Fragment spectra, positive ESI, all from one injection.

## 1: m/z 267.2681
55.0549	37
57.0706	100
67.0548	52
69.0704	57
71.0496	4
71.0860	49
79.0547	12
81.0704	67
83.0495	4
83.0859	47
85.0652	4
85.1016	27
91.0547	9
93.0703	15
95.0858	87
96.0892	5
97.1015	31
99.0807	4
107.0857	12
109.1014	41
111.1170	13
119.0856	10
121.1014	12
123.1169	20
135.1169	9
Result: The ion is C18H35O+. Confidence 1.00. RT = 3 s.
Peak formulas, by exact mass: 135.1169 C10H15+; 123.1169 C9H15+; 121.1014 C9H13+; 111.1170 C8H15+; 109.1014 C8H13+; 107.0857 C8H11+; 99.0807 C6H11O+; 97.1015 C7H13+; 95.0858 C7H11+; 93.0703 C7H9+; 85.1016 C6H13+; 85.0652 C5H9O+; 83.0859 C6H11+; 83.0495 C5H7O+; 81.0704 C6H9+; 79.0547 C6H7+; 71.0860 C5H11+; 71.0496 C4H7O+; 69.0704 C5H9+; 67.0548 C5H7+; 57.0706 C4H9+; 55.0549 C4H7+

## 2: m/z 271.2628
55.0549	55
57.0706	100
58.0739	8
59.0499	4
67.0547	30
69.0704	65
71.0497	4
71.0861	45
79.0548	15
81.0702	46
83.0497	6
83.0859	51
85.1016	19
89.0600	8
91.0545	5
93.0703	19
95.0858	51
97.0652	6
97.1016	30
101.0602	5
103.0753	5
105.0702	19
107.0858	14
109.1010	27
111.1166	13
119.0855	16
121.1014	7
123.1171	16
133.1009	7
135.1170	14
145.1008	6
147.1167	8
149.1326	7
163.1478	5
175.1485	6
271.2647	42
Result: Ion C17H35O2+, likely [M+H]+ of C17H34O2; structure open. Class: Fatty Acyls. Confidence 0.94. RT = 4 s.
Candidates for C17H34O2 [M+H]+, with the chance of each: Methyl hexadecanoate, CCCCCCCCCCCCCCCC(=O)OC, p=20%; something else, p=80%
Peak formulas, by exact mass: 271.2647 precursor; 149.1326 C11H17+; 135.1170 C10H15+; 123.1171 C9H15+; 121.1014 C9H13+; 111.1166 C8H15+; 109.1010 C8H13+; 107.0858 C8H11+; 103.0753 C5H11O2+; 101.0602 C5H9O2+; 97.1016 C7H13+; 97.0652 C6H9O+; 95.0858 C7H11+; 93.0703 C7H9+; 85.1016 C6H13+; 83.0859 C6H11+; 83.0497 C5H7O+; 81.0702 C6H9+; 79.0548 C6H7+; 71.0861 C5H11+; 71.0497 C4H7O+; 69.0704 C5H9+; 67.0547 C5H7+; 59.0499 C3H7O+; 57.0706 C4H9+; 55.0549 C4H7+

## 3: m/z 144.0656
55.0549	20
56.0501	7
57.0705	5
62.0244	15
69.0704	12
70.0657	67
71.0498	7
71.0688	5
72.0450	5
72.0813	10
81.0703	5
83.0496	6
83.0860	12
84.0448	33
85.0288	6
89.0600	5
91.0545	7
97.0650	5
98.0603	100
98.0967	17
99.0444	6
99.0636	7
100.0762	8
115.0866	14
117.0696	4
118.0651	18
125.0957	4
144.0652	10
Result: The ion is C6H10NO3+. Confidence 0.96. RT = 3 s.
Peak formulas, by exact mass: 144.0652 precursor; 100.0762 C5H10NO+; 99.0444 C5H7O2+; 98.0603 C5H8NO+; 89.0600 C4H9O2+; 85.0288 C4H5O2+; 84.0448 C4H6NO+; 83.0496 C5H7O+; 72.0813 C4H10N+; 72.0450 C3H6NO+; 71.0498 C4H7O+; 70.0657 C4H8N+; 69.0704 C5H9+; 62.0244 CH4NO2+; 57.0705 C4H9+; 56.0501 C3H6N+; 55.0549 C4H7+

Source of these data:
Mass spectrometer: Q Exactive Plus
Preparation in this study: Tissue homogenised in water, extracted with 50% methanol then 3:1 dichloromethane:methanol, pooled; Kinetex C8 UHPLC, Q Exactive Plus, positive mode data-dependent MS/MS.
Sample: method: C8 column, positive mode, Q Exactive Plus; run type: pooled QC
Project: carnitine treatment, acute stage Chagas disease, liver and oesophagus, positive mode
